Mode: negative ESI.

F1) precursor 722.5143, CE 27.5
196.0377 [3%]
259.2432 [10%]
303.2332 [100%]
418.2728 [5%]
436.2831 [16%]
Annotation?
C41H73NO7P-; most likely C41H74NO7P as [M-H]-. No structure assigned. Class: Glycerophospholipids. Elutes at 10.2 min.
Peak assignments: m/z 436.2831 C21H43NO6P-; m/z 418.2728 C21H41NO5P-; m/z 303.2332 C20H31O2-; m/z 259.2432 C19H31-

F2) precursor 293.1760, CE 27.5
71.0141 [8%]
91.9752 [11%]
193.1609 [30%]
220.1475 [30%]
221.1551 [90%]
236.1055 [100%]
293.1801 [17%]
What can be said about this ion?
C17H25O4-; most likely C17H26O4 as [M-H]-. No structure assigned. Elutes at 10.2 min.
Peak assignments: m/z 293.1801 precursor; m/z 221.1551 C14H21O2-; m/z 193.1609 C13H21O-; m/z 71.0141 C3H3O2-
Candidates for C17H26O4 [M-H]-, with the chance of each: CC(C)(C)C1=CC(O)(CCC(=O)O)C=C(C(C)(C)C)C1=O, p=0.18; CCOC(=O)C1=CC(O)(C(C)(C)C)C(=O)C(C(C)(C)C)=C1, p=0.04; (3,5-ditert-butyl-4-hydroxyphenyl) 3-hydroxypropanoate, CC(C)(C)c1cc(OC(=O)CCO)cc(C(C)(C)C)c1O, p=0.04; other, p=0.74

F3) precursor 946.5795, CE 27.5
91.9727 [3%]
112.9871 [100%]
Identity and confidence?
Ion formula C50H86NNaO12P-; adduct and structure open. This ion alone may not settle the call. Elutes at 10.3 min.

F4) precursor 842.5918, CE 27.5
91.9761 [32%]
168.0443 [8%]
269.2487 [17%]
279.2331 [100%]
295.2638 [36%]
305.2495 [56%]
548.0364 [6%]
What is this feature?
C46H85NO10P-; most likely C45H84NO8P as [M+HCOO]-. No structure assigned. Class: Glycerophospholipids. Elutes at 10.3 min.
Peak assignments: m/z 305.2495 C20H33O2-; m/z 295.2638 C19H35O2-; m/z 279.2331 C18H31O2-; m/z 269.2487 C17H33O2-; m/z 168.0443 C4H11NO4P-

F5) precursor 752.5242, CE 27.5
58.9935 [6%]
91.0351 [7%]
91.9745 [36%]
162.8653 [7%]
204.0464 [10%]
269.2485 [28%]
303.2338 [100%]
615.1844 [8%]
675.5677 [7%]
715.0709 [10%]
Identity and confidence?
C42H75NO8P-; most likely C42H76NO8P as [M-H]-. No structure assigned. Class: Glycerophospholipids. Elutes at 10.3 min.
Peak assignments: m/z 303.2338 C20H31O2-; m/z 269.2485 C17H33O2-

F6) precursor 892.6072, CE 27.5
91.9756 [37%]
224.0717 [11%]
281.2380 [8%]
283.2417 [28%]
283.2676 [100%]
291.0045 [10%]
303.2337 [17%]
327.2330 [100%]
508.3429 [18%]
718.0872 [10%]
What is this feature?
Lipid PC 40:6 (C48H84NO8P, [M+CH3COO]-); chains and positions are not fixed. Elutes at 10.4 min.
Peak assignments: m/z 303.2337 C20H31O2-; m/z 283.2676 C18H35O2-; m/z 283.2417 C21H31-

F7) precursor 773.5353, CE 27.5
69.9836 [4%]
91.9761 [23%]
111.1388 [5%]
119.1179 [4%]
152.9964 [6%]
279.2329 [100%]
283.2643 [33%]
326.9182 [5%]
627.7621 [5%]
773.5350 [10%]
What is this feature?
PG 18:0_18:2, C42H79O10P, [M-H]-; phosphatidylglycerol (or its isomer BMP) by its class-specific fragments. Elutes at 10.4 min.
Peak assignments: m/z 773.5350 precursor; m/z 283.2643 C18H35O2-; m/z 279.2329 C18H31O2-; m/z 152.9964 C3H6O5P-

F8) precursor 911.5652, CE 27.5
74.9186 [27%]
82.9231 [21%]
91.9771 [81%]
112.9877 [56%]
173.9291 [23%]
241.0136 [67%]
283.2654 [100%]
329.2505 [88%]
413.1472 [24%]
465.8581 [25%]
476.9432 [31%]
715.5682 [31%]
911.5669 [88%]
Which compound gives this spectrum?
Head-group and chain ions give phosphatidylinositol: PI 18:0_22:5, C49H85O13P, [M-H]-. Double-bond positions are not determined. Elutes at 10.4 min.
Peak assignments: m/z 911.5669 precursor; m/z 329.2505 C22H33O2-; m/z 283.2654 C18H35O2-; m/z 112.9877 C4HO4-

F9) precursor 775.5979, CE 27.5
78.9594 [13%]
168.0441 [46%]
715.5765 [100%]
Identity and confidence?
SM 36:1;O2, C41H83N2O6P, [M+HCOO]-; sphingomyelin by its class-specific fragments. Elutes at 10.4 min.
Peak assignments: m/z 715.5765 C40H80N2O6P-; m/z 168.0441 C4H11NO4P-; m/z 78.9594 O3P-

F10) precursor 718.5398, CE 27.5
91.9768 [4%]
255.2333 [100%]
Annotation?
Ion formula C39H77NO8P-; adduct and structure open. Class: Glycerophospholipids. Elutes at 10.5 min.
Peak assignments: m/z 255.2333 C16H31O2-

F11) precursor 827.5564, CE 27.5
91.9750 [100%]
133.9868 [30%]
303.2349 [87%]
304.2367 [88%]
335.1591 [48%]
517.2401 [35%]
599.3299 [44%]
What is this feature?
Unassigned. Elutes at 10.5 min.

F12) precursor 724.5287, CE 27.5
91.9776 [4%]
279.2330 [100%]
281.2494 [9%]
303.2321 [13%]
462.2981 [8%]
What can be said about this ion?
C41H75NO7P-; most likely C41H76NO7P as [M-H]-. No structure assigned. Class: Glycerophospholipids. Elutes at 10.6 min.
Peak assignments: m/z 462.2981 C23H45NO6P-; m/z 303.2321 C20H31O2-; m/z 281.2494 C18H33O2-; m/z 279.2330 C18H31O2-

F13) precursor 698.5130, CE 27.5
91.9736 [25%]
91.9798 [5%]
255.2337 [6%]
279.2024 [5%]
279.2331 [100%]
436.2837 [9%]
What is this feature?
C39H73NO7P-; most likely C39H74NO7P as [M-H]-. No structure assigned. Class: Glycerophospholipids. Elutes at 10.6 min.
Peak assignments: m/z 436.2837 C21H43NO6P-; m/z 279.2331 C18H31O2-; m/z 255.2337 C16H31O2-

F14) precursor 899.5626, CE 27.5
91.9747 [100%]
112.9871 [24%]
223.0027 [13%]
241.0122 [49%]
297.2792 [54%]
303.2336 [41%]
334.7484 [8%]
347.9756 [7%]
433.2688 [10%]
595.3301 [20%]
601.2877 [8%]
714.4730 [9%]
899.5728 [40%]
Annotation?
PI 19:0_20:4, C48H85O13P, [M-H]-; phosphatidylinositol by its class-specific fragments. Elutes at 10.6 min.
Peak assignments: m/z 899.5728 precursor; m/z 595.3301 C28H52O11P-; m/z 303.2336 C20H31O2-; m/z 297.2792 C19H37O2-; m/z 241.0122 C6H10O8P-; m/z 112.9871 C4HO4-

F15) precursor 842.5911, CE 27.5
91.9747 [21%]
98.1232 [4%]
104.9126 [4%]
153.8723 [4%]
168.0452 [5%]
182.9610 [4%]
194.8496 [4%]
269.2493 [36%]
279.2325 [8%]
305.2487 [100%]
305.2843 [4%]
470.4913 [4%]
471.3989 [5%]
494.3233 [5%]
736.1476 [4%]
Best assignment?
Ion formula probably C46H85NO10P-. Elutes at 10.7 min.
Peak assignments: m/z 494.3233 C24H49NO7P-; m/z 471.3989 C28H56O3P-; m/z 305.2843 C21H37O-; m/z 305.2487 C20H33O2-; m/z 279.2325 C18H31O2-; m/z 269.2493 C17H33O2-; m/z 168.0452 C11H6NO-

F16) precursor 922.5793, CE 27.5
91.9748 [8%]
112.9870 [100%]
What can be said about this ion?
Ion formula C48H86NNaO12P-; adduct and structure open. This ion alone may not settle the call. Elutes at 10.7 min.
Peak assignments: m/z 112.9870 C2H2NaO4-

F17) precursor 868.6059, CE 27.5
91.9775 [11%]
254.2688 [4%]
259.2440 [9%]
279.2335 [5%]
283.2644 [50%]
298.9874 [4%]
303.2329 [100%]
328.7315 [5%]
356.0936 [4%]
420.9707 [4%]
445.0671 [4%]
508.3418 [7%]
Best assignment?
C48H87NO10P-; most likely C47H86NO8P as [M+HCOO]-. No structure assigned. Class: Glycerophospholipids. Elutes at 10.8 min.
Peak assignments: m/z 508.3418 C25H51NO7P-; m/z 303.2329 C20H31O2-; m/z 283.2644 C18H35O2-; m/z 279.2335 C18H31O2-; m/z 259.2440 C19H31-

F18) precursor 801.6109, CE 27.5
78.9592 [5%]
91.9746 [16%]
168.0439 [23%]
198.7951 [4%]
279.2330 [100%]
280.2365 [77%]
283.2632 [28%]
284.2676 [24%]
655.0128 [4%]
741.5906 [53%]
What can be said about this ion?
C44H86N2O8P-; most likely C43H85N2O6P as [M+HCOO]-. No structure assigned. Class: Sphingolipids. Elutes at 10.8 min.
Peak assignments: m/z 741.5906 C42H82N2O6P-; m/z 283.2632 C18H35O2-; m/z 279.2330 C18H31O2-; m/z 168.0439 C4H11NO4P-; m/z 78.9592 O3P-

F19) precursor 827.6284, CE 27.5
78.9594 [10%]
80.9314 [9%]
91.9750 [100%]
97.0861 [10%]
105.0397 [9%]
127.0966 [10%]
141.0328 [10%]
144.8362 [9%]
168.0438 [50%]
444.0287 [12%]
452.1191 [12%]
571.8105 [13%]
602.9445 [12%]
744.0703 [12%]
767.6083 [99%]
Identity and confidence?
SM 40:3;O2, C45H87N2O6P, [M+HCOO]-; sphingomyelin by its class-specific fragments. Elutes at 10.9 min.
Peak assignments: m/z 767.6083 C44H84N2O6P-; m/z 168.0438 C4H11NO4P-; m/z 141.0328 C3H10O4P-; m/z 78.9594 O3P-

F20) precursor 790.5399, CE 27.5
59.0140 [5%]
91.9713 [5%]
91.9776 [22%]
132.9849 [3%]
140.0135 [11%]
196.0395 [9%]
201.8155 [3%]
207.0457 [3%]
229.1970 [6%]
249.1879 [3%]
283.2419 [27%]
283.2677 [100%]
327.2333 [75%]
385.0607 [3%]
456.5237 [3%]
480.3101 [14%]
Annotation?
PE 18:0_22:6, C45H78NO8P, [M-H]-; phosphatidylethanolamine by its class-specific fragments. Elutes at 10.9 min.
Peak assignments: m/z 283.2419 C21H31-; m/z 229.1970 C17H25-; m/z 59.0140 C2H3O2-

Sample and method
Sample origin: Mus musculus
MS platform: Thermo Q Exactive Orbitrap
Study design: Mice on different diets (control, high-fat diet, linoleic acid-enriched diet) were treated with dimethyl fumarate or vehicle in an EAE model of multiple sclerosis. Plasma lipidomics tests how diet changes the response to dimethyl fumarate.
This injection: medium: control diet; material: blood plasma; treatment: vehicle; chromatography: Reversed phase; Thermo Acclaim C30 (150 x 2.1mm,3um); sample source: Plasma
Data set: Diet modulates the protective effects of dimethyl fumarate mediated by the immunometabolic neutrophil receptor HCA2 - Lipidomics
